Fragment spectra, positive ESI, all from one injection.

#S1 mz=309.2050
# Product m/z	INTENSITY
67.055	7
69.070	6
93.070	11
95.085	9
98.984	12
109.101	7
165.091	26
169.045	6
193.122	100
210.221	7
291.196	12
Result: The ion is C18H29O4+. (p = 1.00). Observed at 367 s.
Peak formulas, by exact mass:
- m/z 67.055 C5H7+
- m/z 69.070 C5H9+
- m/z 93.070 C7H9+
- m/z 95.085 C7H11+
- m/z 109.101 C8H13+
- m/z 165.091 C10H13O2+ (loss of C8H16O2)
- m/z 193.122 C12H17O2+ (loss of C6H12O2)
- m/z 291.196 C18H27O3+ (loss of H2O)

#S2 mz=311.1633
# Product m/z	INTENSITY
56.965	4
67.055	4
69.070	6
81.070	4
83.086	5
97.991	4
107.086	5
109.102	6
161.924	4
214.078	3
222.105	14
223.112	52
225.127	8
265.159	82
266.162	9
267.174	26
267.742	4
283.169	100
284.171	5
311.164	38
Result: The ion is C20H23O3+. (p = 0.97). Observed at 374 s.
Peak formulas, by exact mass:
- m/z 67.055 C5H7+
- m/z 69.070 C5H9+
- m/z 81.070 C6H9+
- m/z 83.086 C6H11+
- m/z 107.086 C8H11+
- m/z 109.102 C8H13+
- m/z 222.105 C16H14O+•
- m/z 223.112 C16H15O+ (loss of C4H8O2)
- m/z 225.127 C16H17O+ (loss of C4H6O2)
- m/z 265.159 C19H21O+ (loss of CH2O2)
- m/z 267.174 C19H23O+ (loss of CO2)
- m/z 283.169 C19H23O2+ (loss of CO)
- m/z 311.164 C20H23O3+ (precursor)

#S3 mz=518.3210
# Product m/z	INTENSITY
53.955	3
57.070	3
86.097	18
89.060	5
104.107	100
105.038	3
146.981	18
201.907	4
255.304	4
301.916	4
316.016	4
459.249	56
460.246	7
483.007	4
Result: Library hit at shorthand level: LPC 16:0 | C24H50NO7P | [M+Na]+. Branching and the place of the chain on the backbone are not determined. Observed at 377 s.
Peak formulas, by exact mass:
- m/z 57.070 C4H9+
- m/z 86.097 C5H12N+
- m/z 104.107 C5H14NO+
- m/z 146.981 C2H5NaO4P+
- m/z 459.249 C21H41NaO7P+ (loss of C3H9N)

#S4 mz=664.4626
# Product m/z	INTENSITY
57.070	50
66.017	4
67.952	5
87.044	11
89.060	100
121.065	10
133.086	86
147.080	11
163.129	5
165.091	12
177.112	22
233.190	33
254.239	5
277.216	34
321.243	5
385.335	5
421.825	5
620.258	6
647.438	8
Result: Likely formula C34H62O11 ([M+NH4]+, ion C34H66NO11+). (p = 0.97). Observed at 381 s.
Peak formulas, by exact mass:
- m/z 57.070 C4H9+
- m/z 87.044 C4H7O2+
- m/z 89.060 C4H9O2+
- m/z 121.065 C8H9O+
- m/z 133.086 C6H13O3+
- m/z 147.080 C10H11O+
- m/z 165.091 C10H13O2+
- m/z 177.112 C8H17O4+
- m/z 233.190 C16H25O+
- m/z 277.216 C18H29O2+
- m/z 321.243 C20H33O3+
- m/z 647.438 C34H63O11+ (loss of NH3)
Ranked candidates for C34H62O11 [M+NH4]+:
- Oxtoxynol-10, CC(C)(C)CC(C)(C)c1ccc(OCCOCCOCCOCCOCCOCCOCCOCCOCCOCCO)cc1: 0.48
- CCCCCCCCc1ccc(OCCOCCOCCOCCOCCOCCOCCOCCOCCOCCO)cc1: 0.10
- other: 0.42

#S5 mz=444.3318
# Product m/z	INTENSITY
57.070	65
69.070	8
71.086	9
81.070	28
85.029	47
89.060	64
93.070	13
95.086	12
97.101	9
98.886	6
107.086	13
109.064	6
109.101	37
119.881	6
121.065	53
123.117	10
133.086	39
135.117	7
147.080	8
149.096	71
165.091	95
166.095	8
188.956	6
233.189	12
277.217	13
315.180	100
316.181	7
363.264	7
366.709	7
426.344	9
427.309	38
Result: Likely formula C24H42O6 ([M+NH4]+, ion C24H46NO6+). (p = 0.82). Observed at 383 s.
Peak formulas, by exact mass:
- m/z 57.070 C4H9+
- m/z 69.070 C5H9+
- m/z 71.086 C5H11+
- m/z 81.070 C6H9+
- m/z 85.029 C4H5O2+
- m/z 93.070 C7H9+
- m/z 95.086 C7H11+
- m/z 97.101 C7H13+
- m/z 107.086 C8H11+
- m/z 109.064 C7H9O+
- m/z 109.101 C8H13+
- m/z 121.065 C8H9O+
- m/z 123.117 C9H15+
- m/z 135.117 C10H15+
- m/z 147.080 C10H11O+
- m/z 149.096 C10H13O+
- m/z 165.091 C10H13O2+
- m/z 233.189 C16H25O+
- m/z 315.180 C16H27O6+ (loss of C8H19N)
Ranked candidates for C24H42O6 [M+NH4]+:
- CC(C)(C)CC(C)(C)c1ccc(OCCOCCOCCOCCOCCO)cc1: 0.15
- other: 0.85

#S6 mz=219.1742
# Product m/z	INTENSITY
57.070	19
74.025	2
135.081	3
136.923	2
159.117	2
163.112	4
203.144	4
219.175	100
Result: The ion is C15H23O+. (p = 1.00). Observed at 384 s.
Peak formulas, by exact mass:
- m/z 57.070 C4H9+ (loss of C11H14O)
- m/z 135.081 C9H11O+ (loss of C6H12)
- m/z 159.117 C12H15+ (loss of C3H8O)
- m/z 163.112 C11H15O+ (loss of C4H8)
- m/z 203.144 C14H19O+ (loss of CH4)
- m/z 219.175 C15H23O+ (precursor)

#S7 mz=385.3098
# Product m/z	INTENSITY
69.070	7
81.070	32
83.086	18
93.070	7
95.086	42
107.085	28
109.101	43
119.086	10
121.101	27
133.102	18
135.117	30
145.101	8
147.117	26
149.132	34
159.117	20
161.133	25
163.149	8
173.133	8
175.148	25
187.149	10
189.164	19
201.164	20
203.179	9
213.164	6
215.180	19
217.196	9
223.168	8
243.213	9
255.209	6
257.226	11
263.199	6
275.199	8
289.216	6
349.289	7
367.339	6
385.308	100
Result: The ion is C26H41O2+. (p = 1.00). Observed at 385 s.
Peak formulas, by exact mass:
- m/z 69.070 C5H9+
- m/z 81.070 C6H9+
- m/z 83.086 C6H11+
- m/z 93.070 C7H9+
- m/z 95.086 C7H11+
- m/z 107.085 C8H11+
- m/z 109.101 C8H13+
- m/z 119.086 C9H11+
- m/z 121.101 C9H13+
- m/z 133.102 C10H13+
- m/z 135.117 C10H15+
- m/z 145.101 C11H13+
- m/z 147.117 C11H15+
- m/z 149.132 C11H17+
- m/z 159.117 C12H15+
- m/z 161.133 C12H17+
- m/z 163.149 C12H19+
- m/z 173.133 C13H17+
- m/z 175.148 C13H19+
- m/z 187.149 C14H19+ (loss of C12H22O2)
- m/z 189.164 C14H21+ (loss of C12H20O2)
- m/z 201.164 C15H21+ (loss of C11H20O2)
- m/z 203.179 C15H23+ (loss of C11H18O2)
- m/z 213.164 C16H21+ (loss of C10H20O2)
- m/z 215.180 C16H23+ (loss of C10H18O2)
- m/z 217.196 C16H25+ (loss of C10H16O2)
- m/z 223.168 C14H23O2+ (loss of C12H18)
- m/z 257.226 C19H29+ (loss of C7H12O2)
- m/z 263.199 C17H27O2+ (loss of C9H14)
- m/z 289.216 C19H29O2+ (loss of C7H12)
- m/z 349.289 C26H37+ (loss of 2 H2O)
- m/z 385.308 C26H41O2+ (precursor)

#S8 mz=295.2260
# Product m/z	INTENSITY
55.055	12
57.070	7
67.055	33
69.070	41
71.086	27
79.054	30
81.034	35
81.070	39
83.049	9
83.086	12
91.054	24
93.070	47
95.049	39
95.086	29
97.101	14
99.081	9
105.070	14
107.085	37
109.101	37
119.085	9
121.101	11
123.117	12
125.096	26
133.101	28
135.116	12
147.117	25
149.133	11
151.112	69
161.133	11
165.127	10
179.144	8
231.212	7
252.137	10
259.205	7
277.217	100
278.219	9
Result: Likely formula C18H30O3 ([M+H]+, ion C18H31O3+). (p = 0.97). Observed at 389 s.
Peak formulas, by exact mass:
- m/z 55.055 C4H7+
- m/z 57.070 C4H9+
- m/z 67.055 C5H7+
- m/z 69.070 C5H9+
- m/z 71.086 C5H11+
- m/z 79.054 C6H7+
- m/z 81.034 C5H5O+
- m/z 81.070 C6H9+
- m/z 83.049 C5H7O+
- m/z 83.086 C6H11+
- m/z 91.054 C7H7+
- m/z 93.070 C7H9+
- m/z 95.049 C6H7O+
- m/z 95.086 C7H11+
- m/z 97.101 C7H13+ (loss of C11H18O3)
- m/z 99.081 C6H11O+ (loss of C12H20O2)
- m/z 105.070 C8H9+ (loss of C10H22O3)
- m/z 107.085 C8H11+ (loss of C10H20O3)
- m/z 109.101 C8H13+ (loss of C10H18O3)
- m/z 119.085 C9H11+ (loss of C9H20O3)
- m/z 121.101 C9H13+ (loss of C9H18O3)
- m/z 123.117 C9H15+ (loss of C9H16O3)
- m/z 125.096 C8H13O+ (loss of C10H18O2)
- m/z 133.101 C10H13+ (loss of C8H18O3)
- m/z 135.116 C10H15+ (loss of C8H16O3)
- m/z 147.117 C11H15+ (loss of C7H16O3)
- m/z 149.133 C11H17+ (loss of C7H14O3)
- m/z 151.112 C10H15O+ (loss of C8H16O2)
- m/z 161.133 C12H17+ (loss of C6H14O3)
- m/z 165.127 C11H17O+ (loss of C7H14O2)
- m/z 179.144 C12H19O+ (loss of C6H12O2)
- m/z 259.205 C18H27O+ (loss of 2 H2O)
- m/z 277.217 C18H29O2+ (loss of H2O)

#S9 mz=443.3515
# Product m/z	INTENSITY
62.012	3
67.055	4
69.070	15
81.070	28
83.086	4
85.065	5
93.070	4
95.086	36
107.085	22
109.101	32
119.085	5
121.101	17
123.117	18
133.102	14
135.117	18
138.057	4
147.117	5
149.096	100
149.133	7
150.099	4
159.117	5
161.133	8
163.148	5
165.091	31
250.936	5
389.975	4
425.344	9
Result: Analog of 11-oxo-alpha-amyrin (CC1CCC2(C)CCC3(C)C(=CC(=O)C4C5(C)CCC(O)C(C)(C)C5CCC43C)C2C1C); mass difference +1.9793, +O -CH2. Ion C29H47O3+, neutral C29H46O3. The formula is firmer than the structure. Observed at 391 s.
Peak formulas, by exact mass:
- m/z 67.055 C5H7+
- m/z 69.070 C5H9+
- m/z 81.070 C6H9+
- m/z 83.086 C6H11+
- m/z 85.065 C5H9O+
- m/z 93.070 C7H9+
- m/z 95.086 C7H11+
- m/z 107.085 C8H11+
- m/z 109.101 C8H13+
- m/z 119.085 C9H11+
- m/z 121.101 C9H13+
- m/z 123.117 C9H15+
- m/z 133.102 C10H13+
- m/z 135.117 C10H15+
- m/z 147.117 C11H15+
- m/z 149.096 C10H13O+
- m/z 149.133 C11H17+
- m/z 159.117 C12H15+
- m/z 161.133 C12H17+
- m/z 163.148 C12H19+
- m/z 165.091 C10H13O2+

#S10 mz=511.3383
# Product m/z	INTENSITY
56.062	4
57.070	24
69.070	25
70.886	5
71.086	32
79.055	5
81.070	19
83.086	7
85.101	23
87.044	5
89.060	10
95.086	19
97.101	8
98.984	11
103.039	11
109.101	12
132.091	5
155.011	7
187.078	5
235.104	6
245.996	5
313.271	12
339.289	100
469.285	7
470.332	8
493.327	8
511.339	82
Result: The ion is C30H48NaO5+. Another ion of the same compound would help confirm this. (p = 0.93). Observed at 392 s.
Peak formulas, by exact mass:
- m/z 57.070 C4H9+
- m/z 69.070 C5H9+
- m/z 71.086 C5H11+
- m/z 79.055 C6H7+
- m/z 81.070 C6H9+
- m/z 83.086 C6H11+
- m/z 85.101 C6H13+
- m/z 87.044 C4H7O2+
- m/z 95.086 C7H11+
- m/z 97.101 C7H13+
- m/z 103.039 C4H7O3+
- m/z 109.101 C8H13+
- m/z 339.289 C21H39O3+ (loss of C9H9NaO2)
- m/z 493.327 C30H46NaO4+ (loss of H2O)
- m/z 511.339 C30H48NaO5+ (precursor)

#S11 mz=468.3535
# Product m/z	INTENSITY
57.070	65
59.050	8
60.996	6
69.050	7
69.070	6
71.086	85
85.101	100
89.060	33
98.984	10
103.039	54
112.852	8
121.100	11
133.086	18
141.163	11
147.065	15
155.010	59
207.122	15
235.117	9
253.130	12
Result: Likely formula C23H46O8 ([M+NH4]+, ion C23H50NO8+). Class: Carboxylic acids and derivatives. (p = 0.93). Observed at 394 s.
Peak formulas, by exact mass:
- m/z 57.070 C4H9+
- m/z 59.050 C3H7O+
- m/z 69.070 C5H9+
- m/z 71.086 C5H11+
- m/z 85.101 C6H13+
- m/z 89.060 C4H9O2+
- m/z 103.039 C4H7O3+
- m/z 121.100 C9H13+
- m/z 133.086 C6H13O3+
- m/z 141.163 C10H21+
- m/z 147.065 C6H11O4+
- m/z 207.122 C9H19O5+
- m/z 235.117 C10H19O6+
Ranked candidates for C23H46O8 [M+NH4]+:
- CCCCCCCCCCOCC(C)OCCOCCOCCOCCOCC(=O)O (in silico): 0.15
- other: 0.85

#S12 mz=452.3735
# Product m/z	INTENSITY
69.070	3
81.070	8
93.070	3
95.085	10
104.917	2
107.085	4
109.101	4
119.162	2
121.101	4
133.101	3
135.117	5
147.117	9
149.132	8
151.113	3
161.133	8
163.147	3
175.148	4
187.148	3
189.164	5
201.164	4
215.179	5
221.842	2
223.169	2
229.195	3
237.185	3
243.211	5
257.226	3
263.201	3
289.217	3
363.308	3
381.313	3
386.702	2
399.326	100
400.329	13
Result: Likely formula C27H46O4 ([M+NH4]+, ion C27H50NO4+). (p = 0.92). Observed at 401 s.
Peak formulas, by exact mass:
- m/z 81.070 C6H9+
- m/z 95.085 C7H11+
- m/z 121.101 C9H13+
- m/z 135.117 C10H15+
- m/z 147.117 C11H15+
- m/z 149.132 C11H17+
- m/z 161.133 C12H17+
- m/z 189.164 C14H21+
- m/z 201.164 C15H21+
- m/z 215.179 C16H23+
- m/z 243.211 C18H27+
- m/z 399.326 C27H43O2+ (loss of 2 H2O + NH3)
Ranked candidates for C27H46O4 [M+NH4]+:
- 3beta,7beta-Dihydroxy-5beta-cholestan-26-oic acid, CC(CCCC(C)C1CCC2C3C(O)CC4CC(O)CCC4(C)C3CCC12C)C(=O)O: 0.29
- 3beta,12alpha-Dihydroxy-5beta-cholestan-26-oic acid, CC(CCCC(C)C1CCC2C3CCC4CC(O)CCC4(C)C3CC(O)C12C)C(=O)O: 0.10
- other: 0.61

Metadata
Sample origin: Rattus norvegicus
MS platform: maXis
Study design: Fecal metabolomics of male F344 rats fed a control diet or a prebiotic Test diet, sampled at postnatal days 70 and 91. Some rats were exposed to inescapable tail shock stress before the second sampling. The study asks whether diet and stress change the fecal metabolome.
Run details: material: feces; method: C18 reverse-phase LC-MS/MS, positive polarity
Data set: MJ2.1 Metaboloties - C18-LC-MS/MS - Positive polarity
